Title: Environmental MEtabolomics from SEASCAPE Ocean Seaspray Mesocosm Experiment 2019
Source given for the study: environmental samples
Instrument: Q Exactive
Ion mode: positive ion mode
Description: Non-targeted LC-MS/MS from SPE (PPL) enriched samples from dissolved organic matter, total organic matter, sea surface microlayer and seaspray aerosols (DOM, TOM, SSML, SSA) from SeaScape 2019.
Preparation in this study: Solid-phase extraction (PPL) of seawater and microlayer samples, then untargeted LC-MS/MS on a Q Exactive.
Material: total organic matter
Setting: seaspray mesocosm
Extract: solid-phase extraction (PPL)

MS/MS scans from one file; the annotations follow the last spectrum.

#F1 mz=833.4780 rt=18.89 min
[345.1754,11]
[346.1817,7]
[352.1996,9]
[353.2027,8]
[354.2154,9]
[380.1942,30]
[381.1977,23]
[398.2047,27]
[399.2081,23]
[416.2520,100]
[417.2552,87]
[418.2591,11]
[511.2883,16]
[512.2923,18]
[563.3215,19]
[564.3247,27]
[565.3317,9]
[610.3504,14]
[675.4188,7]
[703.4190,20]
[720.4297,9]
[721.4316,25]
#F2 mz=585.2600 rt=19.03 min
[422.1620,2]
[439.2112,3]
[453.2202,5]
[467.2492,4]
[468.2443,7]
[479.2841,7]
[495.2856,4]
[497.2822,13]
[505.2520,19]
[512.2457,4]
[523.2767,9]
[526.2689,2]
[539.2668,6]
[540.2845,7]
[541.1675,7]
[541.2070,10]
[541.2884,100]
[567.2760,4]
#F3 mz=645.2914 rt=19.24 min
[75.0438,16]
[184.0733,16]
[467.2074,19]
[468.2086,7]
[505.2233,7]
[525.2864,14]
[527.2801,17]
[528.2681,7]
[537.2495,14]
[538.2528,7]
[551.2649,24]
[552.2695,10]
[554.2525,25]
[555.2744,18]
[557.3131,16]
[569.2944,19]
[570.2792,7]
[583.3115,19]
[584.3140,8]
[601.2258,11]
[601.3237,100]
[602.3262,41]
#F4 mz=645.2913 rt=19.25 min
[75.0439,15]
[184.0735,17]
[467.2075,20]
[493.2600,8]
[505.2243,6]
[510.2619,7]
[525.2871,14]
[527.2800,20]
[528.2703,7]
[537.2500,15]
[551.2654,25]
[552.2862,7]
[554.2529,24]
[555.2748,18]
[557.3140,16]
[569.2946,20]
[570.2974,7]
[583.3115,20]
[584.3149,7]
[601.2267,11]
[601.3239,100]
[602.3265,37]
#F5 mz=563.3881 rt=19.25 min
[105.0696,7] C8H9+
[119.0855,11] C9H11+
[133.1012,100] C10H13+
[143.0850,8] C11H11+
[145.1010,12] C11H13+
[147.1163,8] C11H15+
[157.1012,25] C12H13+
[159.1167,11] C12H15+
[165.0912,10] C10H13O2+
[169.1005,7] C13H13+
[171.1172,17] C13H15+
[173.1324,42] C13H17+
[183.1164,7] C14H15+
[185.1324,7] C14H17+
[195.1169,9] C15H15+
[197.1323,7] C15H17+
[199.1480,8] C15H19+
[203.1432,7] C14H19O+
[209.1326,30] C16H17+
[211.1477,7] C16H19+
[221.1524,9]
[563.3907,29] C40H51O2+ (precursor)
#F6 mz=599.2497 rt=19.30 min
[115.0864,7] C5H11N2O+
[404.1965,9] C24H26N3O3+
[451.2518,6]
[453.1906,5] C26H29O7+
[468.2129,5] C25H30N3O6+
[477.2285,4]
[479.2451,16] C30H31N4O2+
[480.2500,6]
[483.2771,8]
[505.2232,45]
[506.2264,16]
[509.2559,5] C31H33N4O3+ loss of C2H2O4
[511.2699,25] C31H35N4O3+ loss of C2O4
[512.2744,10]
[527.2662,19] C31H35N4O4+ loss of C2O3
[528.2680,7]
[537.2493,30] C32H33N4O4+ loss of CH2O3
[538.2526,12]
[555.1537,5]
[555.1915,9]
[555.2599,100] C32H35N4O5+ loss of CO2
[556.2629,39]
#F7 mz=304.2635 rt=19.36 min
[94.0650,6] C6H8N+
[136.1122,5] C9H14N+
[220.1698,100] C14H22NO+ loss of C6H12
[221.1732,12]
[262.2168,55] C17H28NO+ loss of C3H6
[263.2202,8]
[304.2638,3] C20H34NO+ (precursor)
#F8 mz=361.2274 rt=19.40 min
[160.1121,66] C11H14N+
[188.1070,100] C12H14NO+
[361.2274,40] C24H29N2O+ (precursor)
#F9 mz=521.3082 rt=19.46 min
[57.0696,6] C4H9+
[69.0695,7] C5H9+
[81.0696,13] C6H9+
[83.0853,9] C6H11+
[95.0853,15] C7H11+
[97.1014,7] C7H13+
[109.1010,10] C8H13+
[121.1011,8] C9H13+
[141.0157,16] C4H6NaO4+
[155.0677,9] C6H12NaO3+
[169.0467,9] C6H10NaO4+
[185.0419,19] C6H10NaO5+
[199.0931,8] C8H16NaO4+
[229.0686,8] C8H14NaO6+
[246.0708,9]
[257.0992,11] C10H18NaO6+
[395.1689,12]
[435.1991,68] C21H32NaO8+ loss of C6H14
[436.2024,15]
[463.2489,10]
[463.3029,100] C25H44NaO6+ loss of C2H2O2
[464.3067,22]
#F10 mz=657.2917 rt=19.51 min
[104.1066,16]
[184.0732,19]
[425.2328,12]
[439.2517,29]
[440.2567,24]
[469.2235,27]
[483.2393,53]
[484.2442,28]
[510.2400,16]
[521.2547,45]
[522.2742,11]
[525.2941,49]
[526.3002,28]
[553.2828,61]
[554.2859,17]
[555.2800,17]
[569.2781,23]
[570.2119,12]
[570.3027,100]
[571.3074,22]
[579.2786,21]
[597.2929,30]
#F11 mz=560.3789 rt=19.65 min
[57.0697,5] C4H9+
[59.0490,7] C3H7O+
[87.0440,6] C4H7O2+
[89.0595,4]
[117.0546,100] C5H9O3+
[118.0579,7]
[121.0647,13] C8H9O+
[133.0860,2]
[135.0805,2]
[147.0806,8] C10H11O+
[149.0962,2]
[161.0809,6] C7H13O4+
[165.0911,9] C10H13O2+
[233.1901,25] C16H25O+
[234.1934,6]
[277.2163,16] C18H29O2+
[278.2202,5]
#F12 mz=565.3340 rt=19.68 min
[155.0309,72] C5H8NaO4+
[183.0625,35] C7H12NaO4+
[199.0573,100] C7H12NaO5+
[216.0602,54]
[227.0887,53] C9H16NaO5+
[453.2174,39]
[493.2377,64]
#F13 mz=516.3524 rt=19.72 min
[57.0697,5] C4H9+
[59.0490,7] C3H7O+
[87.0438,4] C4H7O2+
[89.0595,3]
[117.0545,100] C5H9O3+
[121.0647,15] C8H9O+
[131.0706,3]
[133.0858,2]
[135.0803,3]
[147.0804,7] C10H11O+
[149.0963,2]
[161.0809,5] C7H13O4+
[165.0910,12] C10H13O2+
[209.1162,2]
[233.1901,23] C16H25O+
[277.2163,17] C18H29O2+
#F14 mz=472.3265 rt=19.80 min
[57.0697,6] C4H9+
[59.0489,6] C3H7O+
[87.0443,4] C4H7O2+
[117.0544,100] C5H9O3+
[121.0646,18] C8H9O+
[135.0798,5] C9H11O+
[147.0803,6] C10H11O+
[149.0964,3]
[161.0807,4]
[165.0905,10] C10H13O2+
[197.1181,2]
[209.1181,3]
[233.1903,21] C16H25O+
[277.2152,9] C18H29O2+
#F15 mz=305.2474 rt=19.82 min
[60.0807,3]
[69.0697,3]
[79.0540,8] C6H7+
[81.0697,100] C6H9+
[93.0699,3]
[95.0853,7] C7H11+
[107.0856,3]
[109.0647,57] C7H9O+
[109.1011,12] C8H13+
[115.0753,9] C6H11O2+
[121.1011,4] C9H13+
[123.1168,9] C9H15+
[135.1168,4]
[137.1327,9] C10H17+
[149.1324,4] C11H17+
[174.1489,18]
[177.1633,4]
[231.1376,4]
[287.2377,2]
[305.2486,5] C20H33O2+ (precursor)
#F16 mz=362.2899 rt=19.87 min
[59.0485,3]
[69.0698,9] C5H9+
[71.0850,3]
[83.0854,10] C6H11+
[87.0439,6] C4H7O2+
[89.0597,5]
[97.1010,11] C7H13+
[103.0386,3]
[107.0701,9] C4H11O3+
[109.1005,2]
[111.1166,15] C8H15+
[117.0546,100] C5H9O3+
[179.0917,7] C7H15O5+
#F17 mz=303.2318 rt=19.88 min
[79.0541,6] C6H7+
[81.0697,100] C6H9+
[93.0696,3]
[95.0853,3]
[107.0853,2]
[109.0647,31] C7H9O+
[121.1012,2]
[135.1170,8] C10H15+
[137.1326,2]
[175.1485,3]
[303.2320,7] C20H31O2+ (precursor)
#F18 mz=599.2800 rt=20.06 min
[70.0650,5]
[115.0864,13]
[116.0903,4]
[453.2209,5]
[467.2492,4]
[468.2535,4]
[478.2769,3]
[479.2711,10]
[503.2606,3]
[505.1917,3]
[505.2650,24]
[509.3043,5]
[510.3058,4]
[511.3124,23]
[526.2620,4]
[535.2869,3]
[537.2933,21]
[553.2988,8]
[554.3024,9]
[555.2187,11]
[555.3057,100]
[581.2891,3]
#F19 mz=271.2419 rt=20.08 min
[81.0697,7] C6H9+
[95.0854,8] C7H11+
[107.0854,5] C8H11+
[109.1011,9] C8H13+
[119.0854,6] C9H11+
[121.1011,7] C9H13+
[123.1168,6] C9H15+
[133.1011,6] C10H13+
[135.1167,7] C10H15+
[147.1168,9] C11H15+
[149.1324,6] C11H17+
[159.1169,7] C12H15+
[161.1325,8] C12H17+
[163.1481,7] C12H19+
[173.1325,9] C13H17+ loss of C7H14
[175.1481,7] C13H19+ loss of C7H12
[177.1640,5] C13H21+ loss of C7H10
[187.1481,11] C14H19+ loss of C6H12
[189.1636,6] C14H21+ loss of C6H10
[201.1637,12] C15H21+ loss of C5H10
[215.1794,14] C16H23+ loss of C4H8
[271.2420,100] C20H31+ (precursor)
#F20 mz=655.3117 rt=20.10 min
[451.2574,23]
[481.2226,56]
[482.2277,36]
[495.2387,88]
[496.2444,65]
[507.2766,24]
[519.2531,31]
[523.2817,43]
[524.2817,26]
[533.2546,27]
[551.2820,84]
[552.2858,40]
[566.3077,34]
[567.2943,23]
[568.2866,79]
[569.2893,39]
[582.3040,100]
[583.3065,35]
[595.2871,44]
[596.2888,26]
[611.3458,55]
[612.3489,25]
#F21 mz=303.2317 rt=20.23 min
[81.0696,34] C6H9+
[95.0853,14] C7H11+
[107.0856,13] C8H11+
[109.0649,12] C7H9O+
[109.1010,18] C8H13+
[119.0858,17] C9H11+
[121.1012,16] C9H13+
[123.1170,10] C9H15+
[133.1013,14] C10H13+
[135.1164,15] C10H15+
[137.0599,17] C8H9O2+
[145.1011,10] C11H13+
[147.1169,14] C11H15+
[149.0959,10] C10H13O+
[149.1326,14] C11H17+
[159.1167,10] C12H15+
[161.1326,21] C12H17+
[175.1480,12] C13H19+
[207.1381,10] C13H19O2+ loss of C7H12
[221.1529,13] C14H21O2+ loss of C6H10
[285.2220,12] C20H29O+ loss of H2O
[303.2321,100] C20H31O2+ (precursor)
#F22 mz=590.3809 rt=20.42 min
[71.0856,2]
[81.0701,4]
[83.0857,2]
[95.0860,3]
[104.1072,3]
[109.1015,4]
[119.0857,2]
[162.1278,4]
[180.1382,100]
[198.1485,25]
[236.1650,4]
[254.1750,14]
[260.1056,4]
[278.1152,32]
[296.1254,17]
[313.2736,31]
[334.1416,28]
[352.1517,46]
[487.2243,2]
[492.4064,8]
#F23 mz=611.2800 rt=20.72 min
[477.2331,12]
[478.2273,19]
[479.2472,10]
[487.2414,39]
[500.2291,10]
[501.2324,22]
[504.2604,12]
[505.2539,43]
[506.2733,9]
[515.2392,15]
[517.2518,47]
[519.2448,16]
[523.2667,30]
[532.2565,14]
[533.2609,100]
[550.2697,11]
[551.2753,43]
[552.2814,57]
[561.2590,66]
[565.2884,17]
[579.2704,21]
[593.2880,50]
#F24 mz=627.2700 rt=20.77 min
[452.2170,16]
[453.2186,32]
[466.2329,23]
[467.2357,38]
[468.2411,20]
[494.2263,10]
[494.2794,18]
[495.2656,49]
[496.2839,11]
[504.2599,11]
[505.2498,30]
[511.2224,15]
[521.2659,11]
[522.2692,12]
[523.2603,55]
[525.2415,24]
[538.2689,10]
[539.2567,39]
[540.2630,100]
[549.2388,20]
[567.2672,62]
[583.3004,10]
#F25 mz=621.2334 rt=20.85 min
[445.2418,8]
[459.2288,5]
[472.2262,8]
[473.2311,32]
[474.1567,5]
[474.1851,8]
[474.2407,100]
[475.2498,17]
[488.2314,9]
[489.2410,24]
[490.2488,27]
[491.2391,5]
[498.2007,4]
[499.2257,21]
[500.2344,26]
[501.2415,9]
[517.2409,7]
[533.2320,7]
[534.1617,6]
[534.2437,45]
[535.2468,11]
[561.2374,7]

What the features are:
F1 (833.4780): No annotation.
F2 (585.2600): Unknown.
F3 (645.2914): No annotation.
F4 (645.2913): Unknown.
F5 (563.3881): Ion C40H51O2+, likely [M+H]+ of C40H50O2; structure open. Class: Prenol lipids. (p = 0.92)
F6 (599.2497): Ion C33H35N4O7+, likely [M+H]+ of C33H34N4O7; structure open. Class: Tetrapyrroles and derivatives.
F7 (304.2635): Ion C20H34NO+, likely [M+H]+ of C20H33NO; structure open. Class: Benzene and substituted derivatives. (p = 0.99).
Candidates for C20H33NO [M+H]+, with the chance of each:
- CCCCCCCC(=O)Nc1c(C(C)C)cccc1C(C)C (in silico) 0.16
- not listed 0.84
F8 (361.2274): Ion C24H29N2O+, likely [M+H]+ of C24H28N2O; structure open. (p = 0.96).
Candidates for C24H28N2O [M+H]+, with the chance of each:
- CN1C(=CC2C(=O)C(C)(C)c3ccccc3N2C)C(C)(C)c2ccccc21 0.26
- CN1C2=CC3(OC2C(C)(C)c2ccccc21)N(C)c1ccccc1C3(C)C 0.11
- CN(C)c1ccc(C=C2CCCC(=Cc3ccc(N(C)C)cc3)C2=O)cc1 0.05
- not listed 0.58
F9 (521.3082): Ion C27H46NaO8+, likely [M+Na]+ of C27H46O8; structure open. Class: Benzene and substituted derivatives. (p = 0.96)
F10 (657.2917): Not annotated.
F11 (560.3789): Ion C29H54NO9+, likely [M+NH4]+ of C29H50O9; structure open. Class: Benzene and substituted derivatives.
Candidates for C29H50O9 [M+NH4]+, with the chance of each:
- COC(=O)COCCOCCOCCOCCOCCOCCOc1ccc(C(C)(C)CC(C)(C)C)cc1 (in silico) 0.22
- CCCCCCCCc1ccc(OCCOCCOCCOCCOCCOCCOCC(=O)OC)cc1 0.04
- not listed 0.74
F12 (565.3340): Ion C29H50NaO9+, likely [M+Na]+ of C29H50O9; structure open. Class: Benzene and substituted derivatives. Another ion of the same compound would help confirm this.
F13 (516.3524): Ion C27H50NO8+, likely [M+NH4]+ of C27H46O8; structure open. Class: Benzene and substituted derivatives. (p = 0.99).
Candidates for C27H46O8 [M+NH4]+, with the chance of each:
- COC(=O)COCCOCCOCCOCCOCCOc1ccc(C(C)(C)CC(C)(C)C)cc1 (in silico) 0.23
- not listed 0.77
F14 (472.3265): Ion C25H46NO7+, likely [M+NH4]+ of C25H42O7; structure open. Class: Benzene and substituted derivatives. (p = 0.98).
Candidates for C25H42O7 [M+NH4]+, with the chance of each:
- COC(=O)COCCOCCOCCOCCOc1ccc(C(C)(C)CC(C)(C)C)cc1 (in silico) 0.21
- CCCCCCCCc1ccc(OCCOCCOCCOCCOCC(=O)OC)cc1 0.04
- not listed 0.75
F15 (305.2474): Ion formula C20H33O2+; adduct and structure open.
F16 (362.2899): Ion formula C19H40NO5+; adduct and structure open. (p = 0.92)
F17 (303.2318): Ion formula C20H31O2+; adduct and structure open.
F18 (599.2800): No annotation.
F19 (271.2419): Ion formula C20H31+; adduct and structure open. (p = 1.00)
F20 (655.3117): Unknown.
F21 (303.2317): Ion formula C20H31O2+; adduct and structure open.
F22 (590.3809): No annotation.
F23 (611.2800): No confident match or formula.
F24 (627.2700): No annotation.
F25 (621.2334): Unassigned.
